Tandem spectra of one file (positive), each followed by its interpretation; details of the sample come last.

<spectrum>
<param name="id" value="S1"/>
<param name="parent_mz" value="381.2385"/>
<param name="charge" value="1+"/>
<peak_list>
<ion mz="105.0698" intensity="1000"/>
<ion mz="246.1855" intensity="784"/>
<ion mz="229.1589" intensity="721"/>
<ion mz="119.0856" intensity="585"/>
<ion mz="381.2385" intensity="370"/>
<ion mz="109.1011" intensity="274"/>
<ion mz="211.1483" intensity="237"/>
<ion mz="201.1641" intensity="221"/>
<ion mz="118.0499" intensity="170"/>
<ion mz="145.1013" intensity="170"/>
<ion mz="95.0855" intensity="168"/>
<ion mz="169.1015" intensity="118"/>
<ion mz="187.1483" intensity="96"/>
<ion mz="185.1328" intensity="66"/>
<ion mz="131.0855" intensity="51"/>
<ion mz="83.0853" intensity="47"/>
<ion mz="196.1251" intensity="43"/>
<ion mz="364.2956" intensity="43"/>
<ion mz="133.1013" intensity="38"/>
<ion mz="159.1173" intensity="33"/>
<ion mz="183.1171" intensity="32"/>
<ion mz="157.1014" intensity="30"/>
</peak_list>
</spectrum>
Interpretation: Ion C20H33N2O5+; neutral C20H32N2O5, RDBE 6; structure open. Observed at 8.3 min.
Peaks:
- 83.0853 C6H11+
- 95.0855 C7H11+
- 105.0698 C8H9+
- 109.1011 C8H13+
- 118.0499 C4H8NO3+
- 119.0856 C9H11+
- 131.0855 C10H11+
- 145.1013 C11H13+
- 169.1015 C13H13+
- 185.1328 C14H17+
- 187.1483 C14H19+
- 201.1641 C15H21+
- 229.1589 C16H21O+
- 246.1855 C16H24NO+
- 381.2385 C20H33N2O5+ (precursor)

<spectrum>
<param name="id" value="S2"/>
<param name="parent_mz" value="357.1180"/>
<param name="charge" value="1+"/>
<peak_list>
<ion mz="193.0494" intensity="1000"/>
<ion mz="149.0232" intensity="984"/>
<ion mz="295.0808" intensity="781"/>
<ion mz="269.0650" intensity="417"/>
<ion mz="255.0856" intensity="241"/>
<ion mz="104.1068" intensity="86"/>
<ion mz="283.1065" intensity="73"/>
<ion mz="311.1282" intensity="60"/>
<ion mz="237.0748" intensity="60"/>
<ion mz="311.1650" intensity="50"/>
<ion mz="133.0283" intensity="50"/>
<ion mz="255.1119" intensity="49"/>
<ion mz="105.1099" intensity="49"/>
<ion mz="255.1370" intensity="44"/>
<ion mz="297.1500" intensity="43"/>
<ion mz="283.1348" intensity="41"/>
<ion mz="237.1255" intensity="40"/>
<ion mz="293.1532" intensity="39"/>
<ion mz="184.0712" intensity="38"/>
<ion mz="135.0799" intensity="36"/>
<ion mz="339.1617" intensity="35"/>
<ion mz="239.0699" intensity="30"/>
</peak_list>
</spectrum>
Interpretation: Ion C16H21O9+, likely [M+H]+ of C16H20O9; structure open. Likely class: Benzene and substituted derivatives. Observed at 8.3 min.
Peaks:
- 133.0283 C8H5O2+
- 149.0232 C8H5O3+
- 193.0494 C10H9O4+
- 237.0748 C12H13O5+
- 255.0856 C12H15O6+
- 269.0650 C12H13O7+
- 295.0808 C14H15O7+

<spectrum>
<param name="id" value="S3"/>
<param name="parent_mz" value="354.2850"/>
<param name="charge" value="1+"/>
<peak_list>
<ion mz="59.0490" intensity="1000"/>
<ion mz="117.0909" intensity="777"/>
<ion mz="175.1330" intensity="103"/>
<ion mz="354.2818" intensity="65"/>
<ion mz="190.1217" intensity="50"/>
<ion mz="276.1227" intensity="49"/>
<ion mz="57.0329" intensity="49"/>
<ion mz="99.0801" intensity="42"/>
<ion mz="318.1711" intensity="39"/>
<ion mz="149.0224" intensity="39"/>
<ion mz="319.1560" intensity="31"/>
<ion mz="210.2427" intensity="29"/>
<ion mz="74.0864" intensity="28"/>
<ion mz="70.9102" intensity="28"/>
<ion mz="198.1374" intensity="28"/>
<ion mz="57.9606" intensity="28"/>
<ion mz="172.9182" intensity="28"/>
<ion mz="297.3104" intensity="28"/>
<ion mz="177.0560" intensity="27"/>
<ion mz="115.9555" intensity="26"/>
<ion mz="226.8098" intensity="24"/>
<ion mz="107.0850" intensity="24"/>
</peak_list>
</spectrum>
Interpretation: Ion C17H40NO6+, likely [M+NH4]+ of C17H36O6; structure open. Likely class: Organooxygen compounds. Observed at 8.4 min.
Possible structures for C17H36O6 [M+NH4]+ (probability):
- CCOC(C)COC(C)COC(C)COC(C)COC(C)CO: 21%
- CCOCC(C)OCC(C)OCC(C)OCC(C)OCC(C)O: 13%
- not listed: 66%
Peaks:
- 57.0329 C3H5O+
- 59.0490 C3H7O+
- 99.0801 C6H11O+
- 117.0909 C6H13O2+
- 175.1330 C9H19O3+
- 354.2818 C17H40NO6+ (precursor)

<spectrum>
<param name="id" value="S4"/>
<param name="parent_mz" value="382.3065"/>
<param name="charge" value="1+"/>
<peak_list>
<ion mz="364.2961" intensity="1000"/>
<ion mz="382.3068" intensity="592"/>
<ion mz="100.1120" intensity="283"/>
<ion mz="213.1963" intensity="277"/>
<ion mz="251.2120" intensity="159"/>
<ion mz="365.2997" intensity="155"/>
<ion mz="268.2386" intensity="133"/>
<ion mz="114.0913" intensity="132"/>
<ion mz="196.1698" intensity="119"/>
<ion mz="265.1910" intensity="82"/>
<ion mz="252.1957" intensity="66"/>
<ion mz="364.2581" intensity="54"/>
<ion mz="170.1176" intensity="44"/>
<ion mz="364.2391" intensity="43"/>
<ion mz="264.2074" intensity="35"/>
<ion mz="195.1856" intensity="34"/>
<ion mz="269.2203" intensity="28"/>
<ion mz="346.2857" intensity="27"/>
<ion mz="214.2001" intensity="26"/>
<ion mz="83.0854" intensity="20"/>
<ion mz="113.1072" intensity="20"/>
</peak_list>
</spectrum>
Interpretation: Composition C21H40N3O3+; not identified further. Likely class: Lactams. Observed at 8.4 min.
Peaks:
- 100.1120 C6H14N+
- 114.0913 C6H12NO+
- 170.1176 C9H16NO2+
- 196.1698 C12H22NO+
- 213.1963 C12H25N2O+
- 251.2120 C15H27N2O+
- 252.1957 C15H26NO2+
- 265.1910 C15H25N2O2+
- 268.2386 C15H30N3O+
- 364.2961 C21H38N3O2+
- 382.3068 C21H40N3O3+ (precursor)

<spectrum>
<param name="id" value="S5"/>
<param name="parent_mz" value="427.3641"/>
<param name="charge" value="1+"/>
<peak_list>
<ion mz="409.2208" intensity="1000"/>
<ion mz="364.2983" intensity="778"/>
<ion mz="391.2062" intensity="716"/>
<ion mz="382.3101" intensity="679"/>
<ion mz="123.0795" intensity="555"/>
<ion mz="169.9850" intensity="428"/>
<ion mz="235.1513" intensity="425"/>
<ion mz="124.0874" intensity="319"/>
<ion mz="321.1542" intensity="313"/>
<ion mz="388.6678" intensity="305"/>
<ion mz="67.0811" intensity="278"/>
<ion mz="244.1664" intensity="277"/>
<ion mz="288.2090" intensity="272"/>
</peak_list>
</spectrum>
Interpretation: No annotation. Observed at 8.5 min.

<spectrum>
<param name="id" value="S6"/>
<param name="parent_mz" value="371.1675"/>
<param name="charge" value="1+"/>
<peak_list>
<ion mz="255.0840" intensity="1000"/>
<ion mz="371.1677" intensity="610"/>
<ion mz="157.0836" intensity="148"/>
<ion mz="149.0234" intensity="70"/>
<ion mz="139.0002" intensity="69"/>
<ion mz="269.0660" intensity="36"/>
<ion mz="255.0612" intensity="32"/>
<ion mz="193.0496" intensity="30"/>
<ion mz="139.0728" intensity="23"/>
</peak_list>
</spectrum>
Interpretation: Ion C16H28NaO8+, likely [M+Na]+ of C16H28O8; structure open. Observed at 8.5 min.
Possible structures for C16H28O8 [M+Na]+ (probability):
- CCC(CO)(CO)COC(=O)C=CC(=O)OCC(CC)(CO)CO (in silico): 9%
- bis(2,6-dihydroxyhexyl) but-2-enedioate, O=C(C=CC(=O)OCC(O)CCCCO)OCC(O)CCCCO: 8%
- bis(1,3-dimethoxy-2-methylpropan-2-yl) (Z)-but-2-enedioate, COCC(C)(COC)OC(=O)C=CC(=O)OC(C)(COC)COC: 3%
- not listed: 80%
Peaks:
- 139.0002 C4H4NaO4+
- 149.0234 C8H5O3+
- 157.0836 C6H14NaO3+
- 255.0840 C10H16NaO6+
- 371.1677 C16H28NaO8+ (precursor)

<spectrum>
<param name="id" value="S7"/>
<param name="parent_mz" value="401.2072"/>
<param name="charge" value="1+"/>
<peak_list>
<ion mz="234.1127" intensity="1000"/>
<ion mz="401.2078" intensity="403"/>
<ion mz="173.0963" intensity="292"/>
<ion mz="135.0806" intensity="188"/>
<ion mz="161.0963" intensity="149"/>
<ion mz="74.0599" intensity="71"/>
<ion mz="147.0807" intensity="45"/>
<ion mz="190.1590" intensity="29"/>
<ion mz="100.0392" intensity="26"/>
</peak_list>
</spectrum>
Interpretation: Ion C22H29N2O5+, likely [M+H]+ of C22H28N2O5; structure open. Observed at 8.6 min.
Possible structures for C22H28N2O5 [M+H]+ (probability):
- CC(Cc1ccc(OCC2CNC(=O)O2)cc1)NCC(O)COc1ccccc1 (in silico): 20%
- not listed: 80%
Peaks:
- 74.0599 C3H8NO+
- 135.0806 C9H11O+
- 147.0807 C10H11O+
- 161.0963 C11H13O+
- 173.0963 C12H13O+
- 234.1127 C13H16NO3+
- 401.2078 C22H29N2O5+ (precursor)

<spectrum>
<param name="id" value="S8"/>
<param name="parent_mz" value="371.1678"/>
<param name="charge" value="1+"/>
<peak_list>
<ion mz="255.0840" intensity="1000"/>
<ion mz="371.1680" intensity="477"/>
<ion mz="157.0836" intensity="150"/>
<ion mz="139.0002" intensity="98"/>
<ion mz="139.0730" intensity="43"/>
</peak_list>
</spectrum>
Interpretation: Ion C16H28NaO8+, likely [M+Na]+ of C16H28O8; structure open. Observed at 8.7 min.
Possible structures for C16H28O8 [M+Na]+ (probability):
- CCC(CO)(CO)COC(=O)C=CC(=O)OCC(CC)(CO)CO (in silico): 9%
- bis(2,6-dihydroxyhexyl) but-2-enedioate, O=C(C=CC(=O)OCC(O)CCCCO)OCC(O)CCCCO: 8%
- bis(1,3-dimethoxy-2-methylpropan-2-yl) (Z)-but-2-enedioate, COCC(C)(COC)OC(=O)C=CC(=O)OC(C)(COC)COC: 3%
- not listed: 80%
Peaks:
- 139.0002 C4H4NaO4+
- 139.0730 C6H12NaO2+
- 157.0836 C6H14NaO3+
- 255.0840 C10H16NaO6+
- 371.1680 C16H28NaO8+ (precursor)

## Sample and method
Source given for the study: environmental samples
Mass spectrometer: Q Exactive
Preparation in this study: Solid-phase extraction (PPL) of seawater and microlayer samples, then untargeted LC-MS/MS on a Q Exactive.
Material: total organic matter
Extract: solid-phase extraction (PPL)
Setting: seaspray mesocosm
Study: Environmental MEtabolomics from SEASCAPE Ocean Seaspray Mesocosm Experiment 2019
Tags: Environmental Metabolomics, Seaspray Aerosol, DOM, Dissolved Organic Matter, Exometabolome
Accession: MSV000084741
